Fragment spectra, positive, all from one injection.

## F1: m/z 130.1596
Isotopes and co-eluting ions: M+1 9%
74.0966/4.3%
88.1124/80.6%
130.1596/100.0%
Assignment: The ion is C8H20N+. Estimated probability 1.00. Eluted at 6.2 min. Collision energy 30.
Fragment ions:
- 74.0966: C4H12N+ (loss of C4H8)
- 88.1124: C5H14N+ (loss of C3H6)
- 130.1596: precursor

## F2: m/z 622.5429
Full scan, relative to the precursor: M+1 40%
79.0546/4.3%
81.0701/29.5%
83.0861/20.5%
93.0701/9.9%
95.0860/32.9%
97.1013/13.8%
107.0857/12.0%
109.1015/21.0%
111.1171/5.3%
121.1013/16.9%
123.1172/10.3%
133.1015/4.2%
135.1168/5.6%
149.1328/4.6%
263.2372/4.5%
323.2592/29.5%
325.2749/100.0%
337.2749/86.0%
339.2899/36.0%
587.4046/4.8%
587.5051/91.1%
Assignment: [M+NH4]+ of DG 35:3, C38H68O5 (rule-based lipid annotation). Eluted at 6.2 min. Collision energy 30.
Fragment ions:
- 79.0546: C6H7+
- 81.0701: C6H9+
- 83.0861: C6H11+
- 93.0701: C7H9+
- 95.0860: C7H11+
- 97.1013: C7H13+
- 107.0857: C8H11+
- 109.1015: C8H13+
- 111.1171: C8H15+
- 121.1013: C9H13+
- 123.1172: C9H15+
- 133.1015: C10H13+
- 135.1168: C10H15+
- 149.1328: C11H17+
- 263.2372: C18H31O+
- 323.2592: C20H35O3+
- 325.2749: C20H37O3+
- 337.2749: C21H37O3+
- 339.2899: C21H39O3+
- 587.5051: C38H67O4+ (loss of H2O + NH3)

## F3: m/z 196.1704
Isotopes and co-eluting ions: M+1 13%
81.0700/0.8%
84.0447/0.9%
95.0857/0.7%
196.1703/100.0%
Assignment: The ion is C12H22NO+. Estimated probability 1.00. Eluted at 6.3 min. Collision energy 30.
Fragment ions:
- 81.0700: C6H9+ (loss of C6H13NO)
- 84.0447: C4H6NO+ (loss of C8H16)
- 95.0857: C7H11+ (loss of C5H11NO)
- 196.1703: precursor

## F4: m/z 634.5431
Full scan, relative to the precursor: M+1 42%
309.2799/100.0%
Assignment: Likely formula C39H68O5 ([M+NH4]+, ion C39H72NO5+). Estimated probability 0.83. Eluted at 6.3 min. Collision energy 30.
Ranked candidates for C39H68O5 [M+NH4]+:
- CCCCCCCCC=CCCCCCCCC(=O)OCCOCCOCCOc1ccc(CCCCCCCCC)cc1 (in silico) 0.15
- none of these 0.85
Fragment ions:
- 309.2799: C20H37O2+

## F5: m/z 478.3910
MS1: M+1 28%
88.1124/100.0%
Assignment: The ion is C29H52NO4+. Class: Steroids and steroid derivatives. Estimated probability 0.92. Eluted at 6.3 min. Collision energy 30.
Fragment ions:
- 88.1124: C5H14N+

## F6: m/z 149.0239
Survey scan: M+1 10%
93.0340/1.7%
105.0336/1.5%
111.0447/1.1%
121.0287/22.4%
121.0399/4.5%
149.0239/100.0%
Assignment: The ion is C8H5O3+. Possibly formed in the source. Estimated probability 1.00. Eluted at 6.3 min. Collision energy 30.
Fragment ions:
- 93.0340: C6H5O+ (loss of C2O2)
- 105.0336: C7H5O+ (loss of CO2)
- 121.0287: C7H5O2+ (loss of CO)
- 149.0239: precursor

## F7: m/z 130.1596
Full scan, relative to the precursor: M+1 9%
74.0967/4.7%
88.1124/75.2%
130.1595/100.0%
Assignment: The ion is C8H20N+. Estimated probability 1.00. Eluted at 6.3 min. Collision energy 30.
Fragment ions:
- 74.0967: C4H12N+ (loss of C4H8)
- 88.1124: C5H14N+ (loss of C3H6)
- 130.1595: precursor

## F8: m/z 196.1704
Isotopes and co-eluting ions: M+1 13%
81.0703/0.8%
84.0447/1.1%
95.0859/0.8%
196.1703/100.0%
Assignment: The ion is C12H22NO+. Estimated probability 1.00. Eluted at 6.3 min. Collision energy 30.
Fragment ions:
- 81.0703: C6H9+ (loss of C6H13NO)
- 84.0447: C4H6NO+ (loss of C8H16)
- 95.0859: C7H11+ (loss of C5H11NO)
- 196.1703: precursor

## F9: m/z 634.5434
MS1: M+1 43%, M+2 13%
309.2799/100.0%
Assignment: Likely formula C39H68O5 ([M+NH4]+, ion C39H72NO5+). Estimated probability 0.82. Eluted at 6.3 min. Collision energy 30.
Ranked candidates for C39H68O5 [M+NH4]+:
- CCCCCCCCC=CCCCCCCCC(=O)OCCOCCOCCOc1ccc(CCCCCCCCC)cc1 (in silico) 0.15
- none of these 0.85
Fragment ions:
- 309.2799: C20H37O2+

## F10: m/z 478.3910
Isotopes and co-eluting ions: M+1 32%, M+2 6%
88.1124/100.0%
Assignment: The ion is C29H52NO4+. Estimated probability 0.92. Eluted at 6.3 min. Collision energy 30.
Fragment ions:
- 88.1124: C5H14N+

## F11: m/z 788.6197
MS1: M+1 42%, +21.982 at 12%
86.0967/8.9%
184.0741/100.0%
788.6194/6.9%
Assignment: Lipid PC 36:1 (C44H86NO8P, [M+H]+); chains and positions are not fixed. Estimated probability 0.95. Eluted at 6.3 min. Collision energy 30.
Fragment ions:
- 86.0967: C5H12N+
- 184.0741: C5H15NO4P+
- 788.6194: precursor

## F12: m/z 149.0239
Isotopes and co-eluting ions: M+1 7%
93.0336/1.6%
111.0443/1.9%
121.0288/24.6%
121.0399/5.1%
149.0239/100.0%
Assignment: The ion is C8H5O3+. Possibly formed in the source. Estimated probability 1.00. Eluted at 6.3 min. Collision energy 30.
Fragment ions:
- 93.0336: C6H5O+ (loss of C2O2)
- 121.0288: C7H5O2+ (loss of CO)
- 149.0239: precursor

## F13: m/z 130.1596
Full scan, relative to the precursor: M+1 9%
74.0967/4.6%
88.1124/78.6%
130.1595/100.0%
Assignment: The ion is C8H20N+. Estimated probability 1.00. Eluted at 6.3 min. Collision energy 30.
Fragment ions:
- 74.0967: C4H12N+ (loss of C4H8)
- 88.1124: C5H14N+ (loss of C3H6)
- 130.1595: precursor

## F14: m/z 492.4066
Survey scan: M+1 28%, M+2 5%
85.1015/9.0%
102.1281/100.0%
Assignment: Tentative composition C30H54NO4+. Estimated probability 0.81. Eluted at 6.3 min. Collision energy 30.
Fragment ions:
- 85.1015: C6H13+

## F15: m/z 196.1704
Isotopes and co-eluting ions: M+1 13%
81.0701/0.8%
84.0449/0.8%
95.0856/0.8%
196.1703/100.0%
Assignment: The ion is C12H22NO+. Estimated probability 1.00. Eluted at 6.3 min. Collision energy 30.
Fragment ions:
- 81.0701: C6H9+ (loss of C6H13NO)
- 84.0449: C4H6NO+ (loss of C8H16)
- 95.0856: C7H11+ (loss of C5H11NO)
- 196.1703: precursor

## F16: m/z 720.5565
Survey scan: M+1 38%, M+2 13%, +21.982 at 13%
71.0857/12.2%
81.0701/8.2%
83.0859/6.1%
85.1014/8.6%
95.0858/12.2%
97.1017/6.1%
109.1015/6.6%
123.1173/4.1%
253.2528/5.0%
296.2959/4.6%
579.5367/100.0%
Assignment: phosphatidylethanolamine; PE 34:0; C39H78NO8P; [M+H]+. Only the total of carbons and double bonds is known. Eluted at 6.3 min. Collision energy 30.
Fragment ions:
- 71.0857: C5H11+
- 81.0701: C6H9+
- 83.0859: C6H11+
- 85.1014: C6H13+
- 95.0858: C7H11+
- 97.1017: C7H13+
- 109.1015: C8H13+
- 123.1173: C9H15+
- 253.2528: C17H33O+
- 296.2959: C19H38NO+
- 579.5367: C37H71O4+ (loss of C2H8NO4P)

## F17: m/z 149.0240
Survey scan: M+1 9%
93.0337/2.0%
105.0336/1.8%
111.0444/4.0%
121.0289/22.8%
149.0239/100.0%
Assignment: The ion is C8H5O3+. Possibly formed in the source. Estimated probability 1.00. Eluted at 6.4 min. Collision energy 30.
Fragment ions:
- 93.0337: C6H5O+ (loss of C2O2)
- 105.0336: C7H5O+ (loss of CO2)
- 121.0289: C7H5O2+ (loss of CO)
- 149.0239: precursor

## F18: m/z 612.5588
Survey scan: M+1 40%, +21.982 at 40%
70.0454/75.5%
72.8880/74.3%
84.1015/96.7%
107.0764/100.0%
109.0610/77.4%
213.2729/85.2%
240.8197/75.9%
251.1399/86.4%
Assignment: Not annotated. Eluted at 6.4 min. Collision energy 30.

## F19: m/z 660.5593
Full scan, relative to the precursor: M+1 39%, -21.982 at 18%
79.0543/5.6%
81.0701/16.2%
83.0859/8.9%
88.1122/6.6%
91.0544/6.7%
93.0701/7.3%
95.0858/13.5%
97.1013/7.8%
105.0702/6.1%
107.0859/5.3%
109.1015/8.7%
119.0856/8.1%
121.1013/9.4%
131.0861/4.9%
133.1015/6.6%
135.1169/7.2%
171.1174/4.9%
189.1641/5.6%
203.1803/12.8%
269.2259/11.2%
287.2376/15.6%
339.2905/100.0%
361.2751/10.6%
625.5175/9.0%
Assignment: The ion is C41H74NO5+. Class: Glycerolipids. Estimated probability 1.00. Eluted at 6.4 min. Collision energy 30.
Fragment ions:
- 79.0543: C6H7+
- 81.0701: C6H9+
- 83.0859: C6H11+
- 91.0544: C7H7+
- 93.0701: C7H9+
- 95.0858: C7H11+
- 97.1013: C7H13+
- 105.0702: C8H9+
- 107.0859: C8H11+
- 109.1015: C8H13+
- 119.0856: C9H11+
- 121.1013: C9H13+
- 131.0861: C10H11+
- 133.1015: C10H13+
- 135.1169: C10H15+
- 171.1174: C13H15+
- 189.1641: C14H21+
- 203.1803: C15H23+
- 287.2376: C20H31O+
- 339.2905: C21H39O3+
- 361.2751: C23H37O3+

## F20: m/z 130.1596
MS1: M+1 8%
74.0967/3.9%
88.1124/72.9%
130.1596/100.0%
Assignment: The ion is C8H20N+. Estimated probability 1.00. Eluted at 6.4 min. Collision energy 30.
Fragment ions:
- 74.0967: C4H12N+ (loss of C4H8)
- 88.1124: C5H14N+ (loss of C3H6)
- 130.1596: precursor

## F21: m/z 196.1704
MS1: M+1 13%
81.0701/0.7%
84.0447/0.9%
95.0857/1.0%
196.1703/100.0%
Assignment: The ion is C12H22NO+. Estimated probability 1.00. Eluted at 6.4 min. Collision energy 30.
Fragment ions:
- 81.0701: C6H9+ (loss of C6H13NO)
- 84.0447: C4H6NO+ (loss of C8H16)
- 95.0857: C7H11+ (loss of C5H11NO)
- 196.1703: precursor

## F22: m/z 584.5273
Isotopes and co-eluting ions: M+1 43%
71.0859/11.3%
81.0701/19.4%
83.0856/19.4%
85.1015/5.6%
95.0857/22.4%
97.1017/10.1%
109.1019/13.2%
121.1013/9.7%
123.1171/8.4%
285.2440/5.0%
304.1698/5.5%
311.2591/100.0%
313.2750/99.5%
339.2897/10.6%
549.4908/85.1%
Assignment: Fragments are those of a diacylglycerol. Mass fits DG 16:0_16:1, C35H66O5, as [M+NH4]+. Eluted at 6.4 min. Collision energy 30.
Fragment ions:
- 71.0859: C5H11+
- 81.0701: C6H9+
- 83.0856: C6H11+
- 85.1015: C6H13+
- 95.0857: C7H11+
- 97.1017: C7H13+
- 109.1019: C8H13+
- 121.1013: C9H13+
- 123.1171: C9H15+
- 285.2440: C17H33O3+
- 311.2591: C19H35O3+
- 313.2750: C19H37O3+
- 339.2897: C21H39O3+
- 549.4908: C35H65O4+ (loss of H2O + NH3)

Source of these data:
Organism: Homo sapiens
Instrument: Thermo Q Exactive Plus Orbitrap
Study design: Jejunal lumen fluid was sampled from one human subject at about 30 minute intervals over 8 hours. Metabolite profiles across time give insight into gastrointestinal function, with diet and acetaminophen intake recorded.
Sample: time: time point 8; method: CSH, positive mode; material: jejunum lumen supernatant; factor: Time point 8
Data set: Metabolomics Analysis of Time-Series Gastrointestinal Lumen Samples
